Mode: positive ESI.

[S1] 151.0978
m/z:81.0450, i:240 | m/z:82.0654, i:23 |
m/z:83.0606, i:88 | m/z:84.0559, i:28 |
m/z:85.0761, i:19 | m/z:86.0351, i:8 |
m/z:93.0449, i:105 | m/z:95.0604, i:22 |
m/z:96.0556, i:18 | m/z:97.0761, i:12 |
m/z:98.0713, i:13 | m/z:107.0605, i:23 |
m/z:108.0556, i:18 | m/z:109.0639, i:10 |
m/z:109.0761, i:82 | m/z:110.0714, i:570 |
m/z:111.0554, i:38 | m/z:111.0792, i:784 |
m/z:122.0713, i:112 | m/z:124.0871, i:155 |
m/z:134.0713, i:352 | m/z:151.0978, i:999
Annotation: Composition C7H11N4+; not identified further. (p = 0.99). Retention time: 12.7 min.
Assigned peaks: 151.0978 C7H11N4+ precursor; 134.0713 C7H8N3+ (loss of NH3); 124.0871 C6H10N3+ (loss of HCN); 122.0713 C6H8N3+ (loss of CH3N); 110.0714 C5H8N3+ (loss of C2H3N); 109.0761 C6H9N2+ (loss of CH2N2); 93.0449 C5H5N2+ (loss of C2H6N2); 83.0606 C4H7N2+ (loss of C3H4N2); 81.0450 C4H5N2+ (loss of C3H6N2)

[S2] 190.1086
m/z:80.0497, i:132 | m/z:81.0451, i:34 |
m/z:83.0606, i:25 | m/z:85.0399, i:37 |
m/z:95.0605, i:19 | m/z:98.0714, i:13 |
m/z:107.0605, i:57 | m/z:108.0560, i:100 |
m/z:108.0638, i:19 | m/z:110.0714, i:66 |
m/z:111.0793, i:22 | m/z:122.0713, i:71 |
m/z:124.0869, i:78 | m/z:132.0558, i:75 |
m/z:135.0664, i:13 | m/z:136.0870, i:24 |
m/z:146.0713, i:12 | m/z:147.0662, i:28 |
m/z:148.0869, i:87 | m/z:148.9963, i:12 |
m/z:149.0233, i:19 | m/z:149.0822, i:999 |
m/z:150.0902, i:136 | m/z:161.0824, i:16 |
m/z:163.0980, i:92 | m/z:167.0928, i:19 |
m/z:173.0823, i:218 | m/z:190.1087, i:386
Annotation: Composition C9H12N5+; not identified further. (p = 0.99). Retention time: 12.0 min.
Assigned peaks: 190.1087 C9H12N5+ precursor; 173.0823 C9H9N4+ (loss of NH3); 163.0980 C8H11N4+ (loss of HCN); 150.0902 C7H10N4+•; 149.0822 C7H9N4+ (loss of C2H3N); 148.0869 C8H10N3+ (loss of CH2N2); 132.0558 C7H6N3+ (loss of C2H6N2); 124.0869 C6H10N3+ (loss of C3H2N2); 122.0713 C6H8N3+ (loss of C3H4N2); 110.0714 C5H8N3+ (loss of C4H4N2); 108.0560 C5H6N3+ (loss of C4H6N2); 107.0605 C6H7N2+ (loss of C3H5N3); 80.0497 C5H6N+

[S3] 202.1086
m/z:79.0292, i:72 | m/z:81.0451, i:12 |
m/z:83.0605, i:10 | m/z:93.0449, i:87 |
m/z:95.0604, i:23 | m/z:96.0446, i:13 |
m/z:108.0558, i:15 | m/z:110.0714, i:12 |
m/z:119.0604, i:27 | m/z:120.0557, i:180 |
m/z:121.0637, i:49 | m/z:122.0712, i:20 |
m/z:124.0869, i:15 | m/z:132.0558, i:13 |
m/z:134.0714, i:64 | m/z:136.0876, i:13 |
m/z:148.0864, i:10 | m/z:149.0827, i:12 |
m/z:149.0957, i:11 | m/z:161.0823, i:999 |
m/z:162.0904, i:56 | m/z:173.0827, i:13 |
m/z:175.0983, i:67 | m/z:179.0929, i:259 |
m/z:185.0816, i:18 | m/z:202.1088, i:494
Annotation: Composition C10H12N5+; not identified further. (p = 0.99). Retention time: 11.8 min.
Assigned peaks: 202.1088 C10H12N5+ precursor; 175.0983 C9H11N4+ (loss of HCN); 161.0823 C8H9N4+ (loss of C2H3N); 134.0714 C7H8N3+ (loss of C3H4N2); 120.0557 C6H6N3+ (loss of C4H6N2); 93.0449 C5H5N2+; 79.0292 C4H3N2+

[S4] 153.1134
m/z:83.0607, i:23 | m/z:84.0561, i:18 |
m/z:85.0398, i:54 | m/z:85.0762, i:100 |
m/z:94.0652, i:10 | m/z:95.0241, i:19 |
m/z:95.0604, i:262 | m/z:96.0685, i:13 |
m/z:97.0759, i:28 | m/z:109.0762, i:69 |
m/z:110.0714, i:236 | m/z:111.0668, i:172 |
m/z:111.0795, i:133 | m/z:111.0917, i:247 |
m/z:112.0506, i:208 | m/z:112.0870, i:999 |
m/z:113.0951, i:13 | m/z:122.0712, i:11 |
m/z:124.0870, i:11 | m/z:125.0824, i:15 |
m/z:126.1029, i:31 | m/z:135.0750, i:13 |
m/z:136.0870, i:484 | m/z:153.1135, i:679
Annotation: Composition C7H13N4+; not identified further. (p = 1.00). Retention time: 12.8 min.
Assigned peaks: 153.1135 C7H13N4+ precursor; 136.0870 C7H10N3+ (loss of NH3); 112.0870 C5H10N3+ (loss of C2H3N); 111.0917 C6H11N2+ (loss of CH2N2); 111.0668 C4H7N4+ (loss of C3H6); 110.0714 C5H8N3+ (loss of C2H5N); 109.0762 C6H9N2+ (loss of CH4N2); 95.0604 C5H7N2+ (loss of C2H6N2); 85.0762 C4H9N2+ (loss of C3H4N2)

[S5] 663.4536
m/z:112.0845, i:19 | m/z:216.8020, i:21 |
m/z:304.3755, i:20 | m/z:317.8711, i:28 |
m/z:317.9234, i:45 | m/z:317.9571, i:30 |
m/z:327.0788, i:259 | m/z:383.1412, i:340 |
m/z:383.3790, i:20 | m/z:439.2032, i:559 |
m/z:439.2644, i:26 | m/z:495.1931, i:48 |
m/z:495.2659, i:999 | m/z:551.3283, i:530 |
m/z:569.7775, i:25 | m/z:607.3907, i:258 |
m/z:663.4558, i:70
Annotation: [M+H]+ of Tris(2,4-di-tert-butylphenyl)phosphate (C42H63O4P); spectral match. C(C)(C)(C)c1ccc(OP(=O)(Oc2ccc(C(C)(C)C)cc2C(C)(C)C)Oc2ccc(C(C)(C)C)cc2C(C)(C)C)c(C(C)(C)C)c1 Stereochemistry is not determined. Compound class: Organic phosphoric acids and derivatives. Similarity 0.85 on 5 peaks. Retention time: 13.4 min.
Assigned peaks: 663.4558 C42H64O4P+ precursor; 607.3907 C38H56O4P+ (loss of C4H8); 551.3283 C34H48O4P+; 495.2659 C30H40O4P+; 439.2032 C26H32O4P+; 383.1412 C22H24O4P+

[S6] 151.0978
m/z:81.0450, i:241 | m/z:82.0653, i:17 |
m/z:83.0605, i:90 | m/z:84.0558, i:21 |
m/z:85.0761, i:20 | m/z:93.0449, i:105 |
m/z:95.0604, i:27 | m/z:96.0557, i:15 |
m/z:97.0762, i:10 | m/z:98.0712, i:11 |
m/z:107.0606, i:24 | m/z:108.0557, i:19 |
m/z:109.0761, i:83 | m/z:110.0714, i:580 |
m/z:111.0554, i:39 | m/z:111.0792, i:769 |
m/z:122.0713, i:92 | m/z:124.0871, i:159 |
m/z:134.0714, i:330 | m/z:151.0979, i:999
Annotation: Composition C7H11N4+; not identified further. (p = 0.99). Retention time: 14.1 min.
Assigned peaks: 151.0979 C7H11N4+ precursor; 134.0714 C7H8N3+ (loss of NH3); 124.0871 C6H10N3+ (loss of HCN); 122.0713 C6H8N3+ (loss of CH3N); 110.0714 C5H8N3+ (loss of C2H3N); 109.0761 C6H9N2+ (loss of CH2N2); 93.0449 C5H5N2+ (loss of C2H6N2); 83.0605 C4H7N2+ (loss of C3H4N2); 81.0450 C4H5N2+ (loss of C3H6N2)

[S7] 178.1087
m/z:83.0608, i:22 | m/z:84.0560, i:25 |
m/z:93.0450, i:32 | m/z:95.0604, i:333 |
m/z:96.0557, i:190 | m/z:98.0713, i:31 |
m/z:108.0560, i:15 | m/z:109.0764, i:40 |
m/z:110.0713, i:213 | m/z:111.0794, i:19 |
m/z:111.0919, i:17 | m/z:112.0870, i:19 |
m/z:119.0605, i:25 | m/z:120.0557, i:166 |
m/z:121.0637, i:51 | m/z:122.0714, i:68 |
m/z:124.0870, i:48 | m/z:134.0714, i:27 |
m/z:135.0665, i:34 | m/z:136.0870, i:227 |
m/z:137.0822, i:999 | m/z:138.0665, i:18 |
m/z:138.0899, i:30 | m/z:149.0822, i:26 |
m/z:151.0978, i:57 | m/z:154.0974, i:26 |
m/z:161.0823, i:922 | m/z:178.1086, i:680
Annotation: Composition C8H12N5+; not identified further. (p = 1.00). Retention time: 11.7 min.
Assigned peaks: 178.1086 C8H12N5+ precursor; 161.0823 C8H9N4+ (loss of NH3); 151.0978 C7H11N4+ (loss of HCN); 137.0822 C6H9N4+ (loss of C2H3N); 136.0870 C7H10N3+ (loss of CH2N2); 124.0870 C6H10N3+ (loss of C2H2N2); 122.0714 C6H8N3+ (loss of C2H4N2); 120.0557 C6H6N3+ (loss of C2H6N2); 110.0713 C5H8N3+ (loss of C3H4N2); 109.0764 C6H9N2+ (loss of C2H3N3); 96.0557 C4H6N3+ (loss of C4H6N2); 95.0604 C5H7N2+ (loss of C3H5N3)

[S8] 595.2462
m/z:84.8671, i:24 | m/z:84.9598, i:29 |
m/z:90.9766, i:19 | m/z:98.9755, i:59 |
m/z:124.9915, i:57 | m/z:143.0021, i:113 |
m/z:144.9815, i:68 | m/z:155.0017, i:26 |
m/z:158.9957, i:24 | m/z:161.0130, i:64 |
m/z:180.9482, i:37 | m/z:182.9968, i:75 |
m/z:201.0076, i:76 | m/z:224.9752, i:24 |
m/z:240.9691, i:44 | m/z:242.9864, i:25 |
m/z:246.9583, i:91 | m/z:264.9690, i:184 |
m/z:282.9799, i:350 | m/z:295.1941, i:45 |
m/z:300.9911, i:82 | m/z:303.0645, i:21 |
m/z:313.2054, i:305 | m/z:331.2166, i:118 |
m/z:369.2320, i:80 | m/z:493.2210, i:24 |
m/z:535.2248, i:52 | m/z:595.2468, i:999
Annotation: No annotation. Retention time: 14.4 min.

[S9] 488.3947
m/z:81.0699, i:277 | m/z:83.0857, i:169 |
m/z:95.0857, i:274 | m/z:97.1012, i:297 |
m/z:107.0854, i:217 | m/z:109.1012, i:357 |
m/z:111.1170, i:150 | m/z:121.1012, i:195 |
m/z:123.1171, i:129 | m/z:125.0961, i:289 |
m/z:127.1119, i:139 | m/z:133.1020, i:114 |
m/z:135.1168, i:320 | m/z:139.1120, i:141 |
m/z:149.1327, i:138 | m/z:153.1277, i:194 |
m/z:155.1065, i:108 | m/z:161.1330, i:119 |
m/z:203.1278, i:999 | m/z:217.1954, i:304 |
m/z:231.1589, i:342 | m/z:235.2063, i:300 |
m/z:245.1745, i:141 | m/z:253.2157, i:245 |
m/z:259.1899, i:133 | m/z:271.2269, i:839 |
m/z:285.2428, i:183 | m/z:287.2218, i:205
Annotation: Composition C27H54NO6+; not identified further. (p = 0.98). Retention time: 11.8 min.
Assigned peaks: 287.2218 C16H31O4+; 285.2428 C17H33O3+; 271.2269 C16H31O3+; 259.1899 C14H27O4+; 253.2157 C16H29O2+; 245.1745 C13H25O4+; 235.2063 C16H27O+; 231.1589 C12H23O4+; 217.1954 C16H25+; 203.1278 C10H19O4+; 161.1330 C12H17+; 155.1065 C9H15O2+; 153.1277 C10H17O+; 149.1327 C11H17+; 139.1120 C9H15O+; 135.1168 C10H15+; 133.1020 C10H13+; 127.1119 C8H15O+; 125.0961 C8H13O+; 123.1171 C9H15+; 121.1012 C9H13+; 111.1170 C8H15+; 109.1012 C8H13+; 107.0854 C8H11+; 97.1012 C7H13+; 95.0857 C7H11+; 83.0857 C6H11+; 81.0699 C6H9+

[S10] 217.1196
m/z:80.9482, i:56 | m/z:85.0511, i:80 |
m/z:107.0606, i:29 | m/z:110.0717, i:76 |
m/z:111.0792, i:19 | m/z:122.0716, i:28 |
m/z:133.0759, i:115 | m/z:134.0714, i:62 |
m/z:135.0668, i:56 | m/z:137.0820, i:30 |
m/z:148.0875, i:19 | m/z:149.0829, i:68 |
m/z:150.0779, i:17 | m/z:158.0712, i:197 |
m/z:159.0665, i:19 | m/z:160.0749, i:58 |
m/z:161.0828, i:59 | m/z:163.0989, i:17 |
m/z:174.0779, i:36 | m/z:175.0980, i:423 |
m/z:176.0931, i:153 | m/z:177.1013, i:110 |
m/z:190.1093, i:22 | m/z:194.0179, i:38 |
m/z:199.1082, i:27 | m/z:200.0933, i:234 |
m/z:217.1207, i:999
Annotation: Tentative composition C10H13N6+. (p = 0.74). Retention time: 14.3 min.
Assigned peaks: 217.1207 C10H13N6+ precursor; 200.0933 C10H10N5+ (loss of NH3); 190.1093 C9H12N5+ (loss of HCN); 176.0931 C8H10N5+ (loss of C2H3N); 175.0980 C9H11N4+ (loss of CH2N2); 174.0779 C8H8N5+ (loss of C2H5N); 163.0989 C8H11N4+ (loss of C2H2N2); 161.0828 C8H9N4+ (loss of C2H4N2); 159.0665 C8H7N4+ (loss of C2H6N2); 158.0712 C9H8N3+ (loss of CH5N3); 150.0779 C6H8N5+ (loss of C4H5N); 149.0829 C7H9N4+ (loss of C3H4N2); 148.0875 C8H10N3+ (loss of C2H3N3); 137.0820 C6H9N4+ (loss of C4H4N2); 135.0668 C6H7N4+ (loss of C4H6N2); 134.0714 C7H8N3+ (loss of C3H5N3); 133.0759 C8H9N2+ (loss of C2H4N4); 122.0716 C6H8N3+ (loss of C4H5N3); 110.0717 C5H8N3+; 107.0606 C6H7N2+

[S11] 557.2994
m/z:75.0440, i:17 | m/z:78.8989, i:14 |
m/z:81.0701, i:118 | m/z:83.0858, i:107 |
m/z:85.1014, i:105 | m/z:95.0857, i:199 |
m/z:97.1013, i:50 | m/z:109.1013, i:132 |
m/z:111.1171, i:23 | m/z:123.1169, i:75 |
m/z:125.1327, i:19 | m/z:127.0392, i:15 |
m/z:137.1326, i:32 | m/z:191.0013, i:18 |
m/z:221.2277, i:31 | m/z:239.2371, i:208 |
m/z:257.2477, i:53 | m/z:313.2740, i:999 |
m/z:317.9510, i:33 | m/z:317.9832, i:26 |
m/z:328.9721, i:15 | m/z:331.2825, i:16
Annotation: Ion C25H49O11S+, likely [M+H]+ of C25H48O11S; structure open. Likely class: Glycerolipids. (p = 0.95). Retention time: 14.4 min.
Assigned peaks: 313.2740 C19H37O3+; 257.2477 C16H33O2+; 239.2371 C16H31O+; 123.1169 C9H15+; 109.1013 C8H13+; 97.1013 C7H13+; 95.0857 C7H11+; 85.1014 C6H13+; 83.0858 C6H11+; 81.0701 C6H9+

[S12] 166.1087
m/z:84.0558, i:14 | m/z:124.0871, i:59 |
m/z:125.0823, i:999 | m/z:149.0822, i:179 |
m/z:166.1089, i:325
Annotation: Composition C7H12N5+; not identified further. (p = 1.00). Retention time: 11.7 min.
Assigned peaks: 166.1089 C7H12N5+ precursor; 149.0822 C7H9N4+ (loss of NH3); 125.0823 C5H9N4+ (loss of C2H3N); 124.0871 C6H10N3+ (loss of CH2N2)

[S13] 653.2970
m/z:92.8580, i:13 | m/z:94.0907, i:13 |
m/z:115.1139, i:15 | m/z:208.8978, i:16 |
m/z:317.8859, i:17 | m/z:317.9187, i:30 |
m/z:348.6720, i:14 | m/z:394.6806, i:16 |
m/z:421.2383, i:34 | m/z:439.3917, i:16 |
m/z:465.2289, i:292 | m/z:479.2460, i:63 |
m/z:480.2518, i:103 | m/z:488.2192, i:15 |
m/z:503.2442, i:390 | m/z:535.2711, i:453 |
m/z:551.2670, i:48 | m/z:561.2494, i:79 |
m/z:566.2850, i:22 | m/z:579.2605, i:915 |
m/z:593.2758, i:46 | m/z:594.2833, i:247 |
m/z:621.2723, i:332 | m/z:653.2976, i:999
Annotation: Ion C37H41N4O7+, likely [M+H]+ of C37H40N4O7; structure open. Likely class: Tetrapyrroles and derivatives. (p = 0.96). Retention time: 11.9 min.
Assigned peaks: 653.2976 C37H41N4O7+ precursor; 621.2723 C36H37N4O6+ (loss of CH4O); 594.2833 C35H38N4O5+•; 593.2758 C35H37N4O5+ (loss of C2H4O2); 579.2605 C34H35N4O5+ (loss of C3H6O2); 561.2494 C34H33N4O4+ (loss of C3H8O3)
Structure candidates for C37H40N4O7 [M+H]+, most likely first: 0.30 C=Cc1c(C)c2cc3nc(c4c5nc(cc6[nH]c(cc1[nH]2)c(C)c6CC)C(C)=C5C(=O)OC4(OC)C(=O)OC)C(CCC(=O)OC)C3C; 0.24 C=Cc1c2[nH]c(c1C)C=C1N=C(C(=C(O)C(=O)OC)C3=NC(=CC4=NC(=C2)C(C)=C4CC)C(C)=C3C(=O)OC)C(CCC(=O)OC)C1C; 0.03 CCC1=C(C=O)c2cc3[nH]c(cc4nc(c5c6[nH]c(cc1n2)c(C)c6C(=O)C5(OC)C(=O)OC)C(CCC(=O)OC)C4C)c(C)c3CC (in silico); 0.43 something else

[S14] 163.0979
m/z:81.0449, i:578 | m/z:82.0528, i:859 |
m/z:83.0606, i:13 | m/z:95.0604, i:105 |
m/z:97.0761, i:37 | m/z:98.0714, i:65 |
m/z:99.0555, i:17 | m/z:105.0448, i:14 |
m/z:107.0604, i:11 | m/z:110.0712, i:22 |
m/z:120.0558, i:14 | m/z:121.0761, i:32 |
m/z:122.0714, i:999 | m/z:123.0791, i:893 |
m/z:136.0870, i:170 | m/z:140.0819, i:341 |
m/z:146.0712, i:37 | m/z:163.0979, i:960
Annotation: Composition C8H11N4+; not identified further. (p = 1.00). Retention time: 12.0 min.
Assigned peaks: 163.0979 C8H11N4+ precursor; 136.0870 C7H10N3+ (loss of HCN); 123.0791 C6H9N3+•; 122.0714 C6H8N3+ (loss of C2H3N); 98.0714 C4H8N3+ (loss of C4H3N); 95.0604 C5H7N2+ (loss of C3H4N2); 81.0449 C4H5N2+ (loss of C4H6N2)

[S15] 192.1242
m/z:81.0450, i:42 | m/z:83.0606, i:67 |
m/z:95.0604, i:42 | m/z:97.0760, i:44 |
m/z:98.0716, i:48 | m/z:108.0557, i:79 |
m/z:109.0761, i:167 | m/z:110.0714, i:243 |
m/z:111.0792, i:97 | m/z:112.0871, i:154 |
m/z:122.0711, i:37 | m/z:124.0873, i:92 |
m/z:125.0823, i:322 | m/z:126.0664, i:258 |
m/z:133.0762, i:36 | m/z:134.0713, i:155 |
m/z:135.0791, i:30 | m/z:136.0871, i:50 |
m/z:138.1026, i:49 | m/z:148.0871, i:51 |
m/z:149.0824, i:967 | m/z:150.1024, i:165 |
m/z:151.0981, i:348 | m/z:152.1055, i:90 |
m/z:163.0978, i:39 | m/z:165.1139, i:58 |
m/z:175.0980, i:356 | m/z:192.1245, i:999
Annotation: Composition C9H14N5+; not identified further. (p = 0.98). Retention time: 13.6 min.
Assigned peaks: 192.1245 C9H14N5+ precursor; 175.0980 C9H11N4+ (loss of NH3); 165.1139 C8H13N4+ (loss of HCN); 163.0978 C8H11N4+ (loss of CH3N); 151.0981 C7H11N4+ (loss of C2H3N); 150.1024 C8H12N3+ (loss of CH2N2); 149.0824 C7H9N4+ (loss of C2H5N); 148.0871 C8H10N3+ (loss of CH4N2); 138.1026 C7H12N3+ (loss of C2H2N2); 136.0871 C7H10N3+ (loss of C2H4N2); 134.0713 C7H8N3+ (loss of C2H6N2); 125.0823 C5H9N4+ (loss of C4H5N); 124.0873 C6H10N3+ (loss of C3H4N2); 112.0871 C5H10N3+ (loss of C4H4N2); 110.0714 C5H8N3+ (loss of C4H6N2); 109.0761 C6H9N2+ (loss of C3H5N3); 108.0557 C5H6N3+ (loss of C4H8N2); 98.0716 C4H8N3+ (loss of C5H6N2); 97.0760 C5H9N2+ (loss of C4H5N3); 95.0604 C5H7N2+ (loss of C4H7N3); 83.0606 C4H7N2+; 81.0450 C4H5N2+

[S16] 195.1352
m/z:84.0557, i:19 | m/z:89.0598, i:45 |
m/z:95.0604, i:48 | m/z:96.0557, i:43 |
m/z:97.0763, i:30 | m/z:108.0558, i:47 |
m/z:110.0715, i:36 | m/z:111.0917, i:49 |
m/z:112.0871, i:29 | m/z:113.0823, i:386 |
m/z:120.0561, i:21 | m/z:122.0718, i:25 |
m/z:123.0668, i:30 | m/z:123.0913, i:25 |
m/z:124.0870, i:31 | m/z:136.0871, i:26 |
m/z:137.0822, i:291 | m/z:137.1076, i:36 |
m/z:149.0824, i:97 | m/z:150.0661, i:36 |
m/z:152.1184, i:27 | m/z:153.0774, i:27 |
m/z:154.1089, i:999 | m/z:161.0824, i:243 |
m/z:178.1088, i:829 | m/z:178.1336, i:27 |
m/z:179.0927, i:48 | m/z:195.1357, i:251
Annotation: Composition C8H15N6+; not identified further. (p = 0.99). Retention time: 12.9 min.
Assigned peaks: 195.1357 C8H15N6+ precursor; 178.1088 C8H12N5+ (loss of NH3); 154.1089 C6H12N5+ (loss of C2H3N); 149.0824 C7H9N4+ (loss of CH6N2); 137.0822 C6H9N4+ (loss of C2H6N2); 113.0823 C4H9N4+ (loss of C4H6N2); 111.0917 C6H11N2+ (loss of C2H4N4); 108.0558 C5H6N3+ (loss of C3H9N3); 96.0557 C4H6N3+ (loss of C4H9N3); 95.0604 C5H7N2+

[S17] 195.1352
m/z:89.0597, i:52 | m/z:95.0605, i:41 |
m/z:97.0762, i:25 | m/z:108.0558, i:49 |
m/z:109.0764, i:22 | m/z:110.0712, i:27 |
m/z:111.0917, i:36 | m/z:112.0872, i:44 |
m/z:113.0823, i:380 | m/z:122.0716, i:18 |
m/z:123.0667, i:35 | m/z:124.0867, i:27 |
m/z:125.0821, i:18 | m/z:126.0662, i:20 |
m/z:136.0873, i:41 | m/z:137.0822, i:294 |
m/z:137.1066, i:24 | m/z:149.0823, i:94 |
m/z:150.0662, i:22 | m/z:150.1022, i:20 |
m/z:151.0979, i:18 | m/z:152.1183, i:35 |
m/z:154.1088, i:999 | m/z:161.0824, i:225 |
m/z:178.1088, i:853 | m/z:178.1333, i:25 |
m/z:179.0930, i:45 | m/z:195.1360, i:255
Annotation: Composition C8H15N6+; not identified further. (p = 0.99). Retention time: 11.8 min.
Assigned peaks: 195.1360 C8H15N6+ precursor; 178.1088 C8H12N5+ (loss of NH3); 154.1088 C6H12N5+ (loss of C2H3N); 149.0823 C7H9N4+ (loss of CH6N2); 137.0822 C6H9N4+ (loss of C2H6N2); 136.0873 C7H10N3+ (loss of CH5N3); 113.0823 C4H9N4+ (loss of C4H6N2); 112.0872 C5H10N3+ (loss of C3H5N3); 108.0558 C5H6N3+ (loss of C3H9N3); 95.0605 C5H7N2+

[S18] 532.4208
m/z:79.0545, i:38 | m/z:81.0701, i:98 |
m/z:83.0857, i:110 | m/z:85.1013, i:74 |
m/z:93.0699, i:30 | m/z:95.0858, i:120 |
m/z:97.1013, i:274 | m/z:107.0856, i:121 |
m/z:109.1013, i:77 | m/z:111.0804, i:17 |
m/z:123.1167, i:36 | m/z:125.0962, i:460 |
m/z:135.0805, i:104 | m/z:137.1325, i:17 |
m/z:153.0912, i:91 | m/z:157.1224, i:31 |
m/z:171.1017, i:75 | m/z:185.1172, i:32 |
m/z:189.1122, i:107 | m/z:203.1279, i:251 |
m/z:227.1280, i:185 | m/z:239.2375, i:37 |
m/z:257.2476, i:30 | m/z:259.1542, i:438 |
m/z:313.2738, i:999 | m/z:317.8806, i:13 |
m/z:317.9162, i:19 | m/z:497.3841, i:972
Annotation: Ion C29H58NO7+, likely [M+NH4]+ of C29H54O7; structure open. Likely class: Glycerolipids. (p = 1.00). Retention time: 11.9 min.
Assigned peaks: 497.3841 C29H53O6+ (loss of H2O + NH3); 313.2738 C19H37O3+; 259.1542 C13H23O5+; 227.1280 C12H19O4+; 203.1279 C10H19O4+; 189.1122 C9H17O4+; 171.1017 C9H15O3+; 153.0912 C9H13O2+; 135.0805 C9H11O+; 125.0962 C8H13O+; 109.1013 C8H13+; 107.0856 C8H11+; 97.1013 C7H13+; 95.0858 C7H11+; 85.1013 C6H13+; 83.0857 C6H11+; 81.0701 C6H9+
Structure candidates for C29H54O7 [M+NH4]+, most likely first: 0.05 CCCCCCCCCCCCCCCC(=O)OCC(CO)OC(=O)CCCCCCCC(=O)OC (in silico); 0.05 CCCCCCCCCCCCCCCC(=O)OC(CO)COC(=O)CCCCCCCC(=O)OC (in silico); 0.90 something else

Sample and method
Source given for the study: environmental samples
Run details: extract: PPL solid-phase extraction; method: laboratory 1; material: algae extract 15% in marine DOM
Project: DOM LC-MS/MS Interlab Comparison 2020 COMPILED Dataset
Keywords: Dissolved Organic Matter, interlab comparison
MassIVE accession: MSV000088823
